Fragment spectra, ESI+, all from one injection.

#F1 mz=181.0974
57.9347 129
68.0493 53 C4H6N+ (loss of C5H7NO2)
70.0649 179 C4H8N+ (loss of C5H5NO2)
80.0492 148 C5H6N+ (loss of C4H7NO2)
84.0440 56 C4H6NO+ (loss of C5H7NO)
86.0961 81
98.9611 110
108.0680 59
109.0758 435 C6H9N2+ (loss of C3H4O2)
116.9717 102
121.0759 82 C7H9N2+ (loss of C2H4O2)
122.0836 148 C7H10N2+•
125.0708 81 C6H9N2O+ (loss of C3H4O)
135.0916 999 C8H11N2+ (loss of CH2O2)
136.0994 51
136.1118 71
163.0866 153 C9H11N2O+ (loss of H2O)
181.0971 165 precursor
Identity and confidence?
The ion is C9H13N2O2+. Likely class: Diazines. RT 3.2 min.

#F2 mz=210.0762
57.0334 89 C3H5O+ (loss of C7H7NO3)
70.0649 28
80.0492 999 C5H6N+ (loss of C5H6O4)
84.0446 31
85.0282 433 C4H5O2+ (loss of C6H7NO2)
91.0538 27
98.0600 25
105.0569 56
106.0647 82 C7H8N+ (loss of C3H4O4)
118.0650 584 C8H8N+ (loss of C2H4O4)
134.0600 72 C8H8NO+ (loss of C2H4O3)
136.0762 65 C8H10NO+ (loss of C2H2O3)
146.0608 42 C9H8NO+ (loss of CH2O2 + H2O)
162.0919 29
164.0706 125 C9H10NO2+ (loss of CH2O2)
180.0663 47
210.0766 35 precursor
Annotation?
The ion is C10H12NO4+. RT 3.2 min.

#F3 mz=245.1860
69.0700 89 C5H9+ (loss of C7H16N2O3)
70.0653 873 C4H8N+ (loss of C8H17NO3)
86.0603 208 C4H8NO+ (loss of C8H17NO2)
86.0967 999 C5H12N+ (loss of C7H13NO3)
98.0604 269 C5H8NO+ (loss of C7H17NO2)
120.0814 797 C8H10N+ (loss of C4H15NO3)
154.0744 152
Which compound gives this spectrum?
Ion C12H25N2O3+, likely [M+H]+ of C12H24N2O3; structure open. Likely class: Carboxylic acids and derivatives. RT 2.9 min.
Ranked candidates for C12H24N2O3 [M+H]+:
- Isoleucylisoleucine, CCC(C)C(N)C(=O)NC(C(=O)O)C(C)CC, p=8%
- H-Leu-Ile-OH, CCC(C)C(NC(=O)C(N)CC(C)C)C(=O)O, p=6%
- Leucylleucine, CC(C)CC(N)C(=O)NC(CC(C)C)C(=O)O, p=5%
- H-Ile-Leu-OH, CCC(C)C(N)C(=O)NC(CC(C)C)C(=O)O, p=4%
- something else, p=77%

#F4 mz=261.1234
70.0649 297 C4H8N+ (loss of C10H9NO3)
84.0439 45 C4H6NO+ (loss of C10H11NO2)
94.0648 111 C6H8N+ (loss of C8H9NO3)
107.0489 40
116.0705 681 C5H10NO2+ (loss of C9H7NO)
120.0806 805 C8H10N+ (loss of C6H7NO3)
128.0342 119 C5H6NO3+ (loss of C9H11N)
130.0650 497 C9H8N+ (loss of C5H9NO3)
132.0443 143 C8H6NO+ (loss of C6H11NO2)
136.0757 62 C8H10NO+ (loss of C6H7NO2)
157.0759 999 C10H9N2+ (loss of C4H8O3)
158.0599 541 C10H8NO+ (loss of C4H9NO2)
159.0916 231 C10H11N2+ (loss of C4H6O3)
164.0085 40
175.0866 507 C10H11N2O+ (loss of C4H6O2)
185.0713 56 C11H9N2O+ (loss of C3H8O2)
203.0814 430 C11H11N2O2+ (loss of C3H6O)
221.0923 38
What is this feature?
Best ion formula, uncertain: C14H17N2O3+. RT 3.3 min.

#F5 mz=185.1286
60.0442 45 C2H6NO+ (loss of C7H11NO)
68.0491 97 C4H6N+ (loss of C5H11NO2)
69.0695 235 C5H9+ (loss of C4H8N2O2)
70.0649 193 C4H8N+ (loss of C5H9NO2)
72.0442 137 C3H6NO+ (loss of C6H11NO)
73.9256 31
84.0804 50 C5H10N+ (loss of C4H7NO2)
86.0597 208 C4H8NO+ (loss of C5H9NO)
86.0961 999 C5H12N+ (loss of C4H5NO2)
94.0648 27
98.0602 31
111.0910 33
112.1119 223 C7H14N+ (loss of C2H3NO2)
114.0547 74 C5H8NO2+ (loss of C4H9N)
114.0914 58 C6H12NO+ (loss of C3H5NO)
140.1070 59 C8H14NO+ (loss of CH3NO)
166.0415 28
185.1266 33 precursor
Identity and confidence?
The ion is C9H17N2O2+. Likely class: Carboxylic acids and derivatives. RT 3.2 min.

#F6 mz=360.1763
69.0695 45 C5H9+
70.0648 82 C4H8N+
72.0442 44 C3H6NO+
72.0805 999 C4H10N+
84.0442 324 C4H6NO+
86.0962 864 C5H12N+
100.0392 75 C4H6NO2+
102.0548 180 C4H8NO2+
130.0498 123 C5H8NO3+
132.1017 384 C6H14NO2+
170.1173 169 C9H16NO2+ (loss of C6H10N2O5)
197.1284 131 C10H17N2O2+ (loss of C5H9NO5)
198.1124 265 C10H16NO3+ (loss of C5H10N2O4)
201.1232 473 C9H17N2O3+ (loss of C6H9NO4)
229.1183 119 C10H17N2O4+ (loss of C5H9NO3)
243.1341 127 C11H19N2O4+ (loss of C4H7NO3)
247.1294 56 C10H19N2O5+ (loss of C5H7NO2)
261.1445 99 C11H21N2O5+ (loss of C4H5NO2)
Which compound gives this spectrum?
Ion C15H26N3O7+, likely [M+H]+ of C15H25N3O7; structure open. RT 3.4 min.

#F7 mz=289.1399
72.0805 593 C4H10N+
84.0441 369 C4H6NO+
84.0804 72 C5H10N+
118.0860 123 C5H12NO2+ (loss of C7H9NO4)
126.0910 36
130.0497 999 C5H8NO3+ (loss of C7H13NO3)
138.0909 40
156.1018 110 C8H14NO2+ (loss of C4H7NO4)
184.0968 149 C9H14NO3+ (loss of C3H7NO3)
Which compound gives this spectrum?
Ion C12H21N2O6+, likely [M+H]+ of C12H20N2O6; structure open. Likely class: Carboxylic acids and derivatives. RT 2.8 min.
Ranked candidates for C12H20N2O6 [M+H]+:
- CC(=O)NC(CCC(=O)NC(C(=O)O)C(C)C)C(=O)O (in silico), p=22%
- something else, p=78%

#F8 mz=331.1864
84.0443 50 C4H6NO+
86.0961 325 C5H12N+
126.0912 282 C7H12NO+
130.0501 50 C5H8NO3+
132.1017 84 C6H14NO2+ (loss of C9H13NO4)
142.0493 42 C6H8NO3+ (loss of C9H19NO3)
154.0860 999 C8H12NO2+ (loss of C7H15NO4)
162.0215 40
172.0971 92 C8H14NO3+ (loss of C7H13NO3)
198.1120 110 C10H16NO3+ (loss of C5H11NO3)
200.0910 92 C9H14NO4+ (loss of C6H13NO2)
244.1177 80 C11H18NO5+ (loss of C4H9NO)
299.9596 33
What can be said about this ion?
Ion C15H27N2O6+, likely [M+H]+ of C15H26N2O6; structure open. Likely class: Carboxylic acids and derivatives. RT 3.2 min.

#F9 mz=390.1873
84.0442 802 C4H6NO+
86.0598 81 C4H8NO+
86.0962 999 C5H12N+
102.0547 80 C4H8NO2+
130.0497 317 C5H8NO3+
132.1018 450 C6H14NO2+
148.0605 50 C5H10NO4+
152.1068 91 C9H14NO+
167.0818 43 C8H11N2O2+
195.0763 55 C9H11N2O3+ (loss of C7H17NO5)
197.1282 45 C10H17N2O2+ (loss of C6H11NO6)
198.1125 226 C10H16NO3+ (loss of C6H12N2O5)
223.0717 106
241.0822 193 C10H13N2O5+ (loss of C6H15NO3)
261.1450 67 C11H21N2O5+ (loss of C5H7NO3)
308.1611 53 C15H22N3O4+ (loss of CH6O4)
326.1716 142 C15H24N3O5+ (loss of CH2O2 + H2O)
372.1777 42
What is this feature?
Ion C16H28N3O8+, likely [M+H]+ of C16H27N3O8; structure open. Likely class: Carboxylic acids and derivatives. RT 2.8 min.

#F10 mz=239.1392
55.9343 65
70.0650 60 C4H8N+ (loss of C8H11NO3)
89.0596 70
94.0284 73 C5H4NO+ (loss of C7H15NO2)
95.0849 41 C7H11+ (loss of C5H8N2O3)
122.0835 202 C7H10N2+•
123.0915 489 C7H11N2+ (loss of C5H8O3)
139.0868 60 C7H11N2O+ (loss of C5H8O2)
146.0835 117 C9H10N2+•
147.0917 159 C9H11N2+ (loss of C3H8O3)
149.1073 56 C9H13N2+ (loss of C3H6O3)
160.0993 96
161.1073 165 C10H13N2+ (loss of C2H6O3)
175.1231 537 C11H15N2+ (loss of CH2O2 + H2O)
193.0968 45 C10H13N2O2+ (loss of C2H6O)
203.1180 94 C12H15N2O+ (loss of 2 H2O)
221.1286 999 C12H17N2O2+ (loss of H2O)
239.1399 91 precursor
Best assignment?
Ion C12H19N2O3+, likely [M+H]+ of C12H18N2O3; structure open. RT 3.1 min.

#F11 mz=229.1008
56.0492 29
70.0648 999 C4H8N+ (loss of C6H9NO2S)
74.0599 22
84.0440 53 C4H6NO+ (loss of C6H11NOS)
86.0960 28
116.9661 24
125.0707 431 C6H9N2O+ (loss of C4H8OS)
142.9817 56
153.1020 125 C8H13N2O+ (loss of C2H4OS)
154.9815 112
168.9972 31
181.0972 319 C9H13N2O2+ (loss of CH4S)
Annotation?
Ion C10H17N2O2S+, likely [M+H]+ of C10H16N2O2S; structure open. RT 3.1 min.
Ranked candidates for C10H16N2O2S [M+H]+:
- cyclo(methionylpropyl), CSCCC1NC(=O)C2CCCN2C1=O, p=31%
- something else, p=69%

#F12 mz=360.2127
70.0648 55 C4H8N+
72.0806 877 C4H10N+
84.0443 152 C4H6NO+
86.0962 999 C5H12N+
95.0496 35
102.0553 42 C4H8NO2+
128.1070 57 C7H14NO+
130.0499 110 C5H8NO3+
132.1019 582 C6H14NO2+
148.0607 41 C5H10NO4+
170.0452 46 C7H8NO4+ (loss of C9H22N2O2)
170.1183 61 C9H16NO2+ (loss of C7H14N2O4)
198.1126 159 C10H16NO3+ (loss of C6H14N2O3)
229.1197 56
244.1192 113
247.1293 55 C10H19N2O5+ (loss of C6H11NO)
261.1451 467 C11H21N2O5+ (loss of C5H9NO)
314.2092 46
What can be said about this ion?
Ion C16H30N3O6+, likely [M+H]+ of C16H29N3O6; structure open. Likely class: Carboxylic acids and derivatives. RT 3.1 min.

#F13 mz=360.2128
70.0653 65 C4H8N+
72.0810 314 C4H10N+
84.0447 161 C4H6NO+
86.0967 999 C5H12N+
102.0550 81 C4H8NO2+
118.0776 34
118.0869 160 C5H12NO2+
132.1023 85 C6H14NO2+
183.1140 197
197.1289 51 C10H17N2O2+ (loss of C6H13NO4)
201.1251 95
215.1411 355 C13H17N3+•
229.1207 80
243.1353 91
Best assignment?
Ion C16H30N3O6+, likely [M+H]+ of C16H29N3O6; structure open. RT 3.2 min.
Ranked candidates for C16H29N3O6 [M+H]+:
- Ile-Glu-Val, CCC(C)C(N)C(=O)NC(CCC(=O)O)C(=O)NC(C(=O)O)C(C)C, p=43%
- Leu-Glu-Val, CC(C)CC(N)C(=O)NC(CCC(=O)O)C(=O)NC(C(=O)O)C(C)C, p=9%
- something else, p=48%

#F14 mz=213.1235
55.0542 30
70.0648 484 C4H8N+ (loss of C6H9NO3)
72.0806 95 C4H10N+ (loss of C6H7NO3)
79.0540 45 C6H7+ (loss of C4H10N2O3)
84.0805 999 C5H10N+ (loss of C5H7NO3)
86.0960 103 C5H12N+ (loss of C5H5NO3)
95.0856 36
99.0619 34
116.0705 58 C5H10NO2+ (loss of C5H7NO)
126.0913 209 C7H12NO+ (loss of C3H5NO2)
149.1094 38
182.0570 32
Best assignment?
Ion C10H17N2O3+, likely [M+H]+ of C10H16N2O3; structure open. Likely class: Carboxylic acids and derivatives. RT 3.0 min.
Ranked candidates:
- Pro-Pro, O=C(O)C1CCCN1C(=O)C1CCCN1 as [M+H]+, p=10%
- N,N'-Diacetyl-lysine, CC(=O)NCCCCC(NC(C)=O)C(=O)O as [M+H-H2O]+, p=3%
- something else, p=87%

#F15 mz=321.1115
61.0105 104 C2H5S+
70.0254 43
84.0442 375 C4H6NO+
102.0554 53 C4H8NO2+
104.0527 296 C4H10NS+
122.0599 85 C7H8NO+ (loss of C5H13NO5S)
128.0705 69 C6H10NO2+ (loss of C6H11NO4S)
130.0498 999 C5H8NO3+ (loss of C7H13NO3S)
133.0317 184 C5H9O2S+ (loss of C7H12N2O4)
144.1015 42 C7H14NO2+ (loss of C5H7NO4S)
150.0582 185 C5H12NO2S+ (loss of C7H9NO4)
162.0763 40
168.0651 116 C8H10NO3+ (loss of C4H11NO3S)
170.0638 52 C8H12NOS+ (loss of C4H9NO5)
190.1098 46
191.8833 36
216.0689 80 C9H14NO3S+ (loss of C3H7NO3)
What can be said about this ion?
Ion C12H21N2O6S+, likely [M+H]+ of C12H20N2O6S; structure open. Likely class: Carboxylic acids and derivatives. RT 2.8 min.
Ranked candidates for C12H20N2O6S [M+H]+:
- CSCCC(NC(=O)CCC(NC(C)=O)C(=O)O)C(=O)O (in silico), p=22%
- something else, p=78%

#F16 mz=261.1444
65.0388 52 C5H5+ (loss of C6H16N2O5)
68.0497 183 C4H6N+ (loss of C7H15NO5)
69.0697 49 C5H9+ (loss of C6H12N2O5)
70.0653 445 C4H8N+ (loss of C7H13NO5)
83.0496 53 C5H7O+ (loss of C6H14N2O4)
84.0447 279 C4H6NO+ (loss of C7H15NO4)
86.0603 298 C4H8NO+ (loss of C7H13NO4)
86.0967 555 C5H12N+ (loss of C6H9NO5)
98.0603 100 C5H8NO+ (loss of C6H13NO4)
107.0495 154 C7H7O+ (loss of C4H14N2O4)
114.0556 163 C5H8NO2+ (loss of C6H13NO3)
120.0814 999 C8H10N+ (loss of C3H11NO5)
130.0504 60 C5H8NO3+ (loss of C6H13NO2)
132.1025 95 C6H14NO2+ (loss of C5H7NO3)
136.0766 365
155.0818 60 C7H11N2O2+ (loss of C4H10O3)
163.0166 62
170.0700 46
Best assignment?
The ion is C11H21N2O5+. Likely class: Carboxylic acids and derivatives. May be an in-source fragment. RT 3.4 min.

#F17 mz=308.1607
135.0916 128 C8H11N2+ (loss of C7H11NO4)
161.1072 999 C10H13N2+ (loss of C5H9NO4)
179.1179 860 C10H15N2O+ (loss of C5H7NO3)
290.1504 31
308.1608 86 precursor
Annotation?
Best ion formula, uncertain: C15H22N3O4+. RT 2.8 min.

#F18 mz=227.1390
55.0544 34
58.0647 26 C3H8N+ (loss of C8H11NO3)
68.0492 384 C4H6N+ (loss of C7H13NO3)
70.0648 126 C4H8N+ (loss of C7H11NO3)
72.0442 46 C3H6NO+ (loss of C8H13NO2)
80.0487 37 C5H6N+ (loss of C6H13NO3)
81.0696 42 C6H9+ (loss of C5H10N2O3)
84.0438 44
84.0804 57
86.0598 584 C4H8NO+ (loss of C7H11NO2)
86.0962 999 C5H12N+ (loss of C6H7NO3)
93.0694 34 C7H9+ (loss of C4H10N2O3)
100.1120 57
114.0548 213 C5H8NO2+ (loss of C6H11NO)
114.0914 52 C6H12NO+ (loss of C5H7NO2)
153.1385 50 C9H17N2+ (loss of C2H2O3)
181.1338 64 C10H17N2O+ (loss of CH2O2)
227.1398 116 precursor
What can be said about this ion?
[M+H]+ of C11H18N2O3. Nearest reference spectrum cyclo(L-Leu-L-4-Hyp), CC(C)CC1NC(=O)C2CC(O)CN2C1=O; the fit is partial, so an isomer is as likely. Class: Organic acids and derivatives / Carboxylic acids and derivatives. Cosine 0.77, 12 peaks. RT 3.1 min.

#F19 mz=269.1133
81.0332 999 C5H5O+ (loss of C7H12N2O4)
84.0442 101 C4H6NO+ (loss of C8H11NO4)
130.0498 156 C5H8NO3+ (loss of C7H9NO2)
164.0709 22
Annotation?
Ion C12H17N2O5+, likely [M+H]+ of C12H16N2O5; structure open. Likely class: Carboxylic acids and derivatives. RT 2.9 min.
Ranked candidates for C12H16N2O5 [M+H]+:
- CC(=O)NC(CCC(=O)NCc1ccco1)C(=O)O (in silico), p=23%
- something else, p=77%

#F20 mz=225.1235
84.0443 123 C4H6NO+ (loss of C7H11NO2)
84.0806 222 C5H10N+ (loss of C6H7NO3)
86.0598 153 C4H8NO+ (loss of C7H9NO2)
86.0964 44 C5H12N+ (loss of C6H5NO3)
91.0541 249 C7H7+ (loss of C4H10N2O3)
95.0490 48 C6H7O+ (loss of C5H10N2O2)
100.1120 41 C6H14N+ (loss of C5H3NO3)
119.0491 128 C8H7O+ (loss of C3H10N2O2)
123.0553 141 C6H7N2O+ (loss of C5H10O2)
151.0752 365 C9H11O2+ (loss of C2H6N2O)
151.1223 42 C9H15N2+ (loss of C2H2O3)
152.0941 98
153.1022 129 C8H13N2O+ (loss of C3H4O2)
179.0809 63 C9H11N2O2+ (loss of C2H6O)
179.1181 999 C10H15N2O+ (loss of CH2O2)
197.0922 269 C9H13N2O3+ (loss of C2H4)
207.1129 827 C11H15N2O2+ (loss of H2O)
225.1238 108 precursor
Best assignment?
Ion C11H17N2O3+, likely [M+H]+ of C11H16N2O3; structure open. RT 3.4 min.

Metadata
Species: Amycolatopsis japonicum
Acquired on: Orbitrap ID-X
Preparation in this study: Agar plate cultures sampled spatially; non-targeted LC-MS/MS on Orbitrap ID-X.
Genotype: EDDS gene deletion mutant
Setting: agar plate
Project: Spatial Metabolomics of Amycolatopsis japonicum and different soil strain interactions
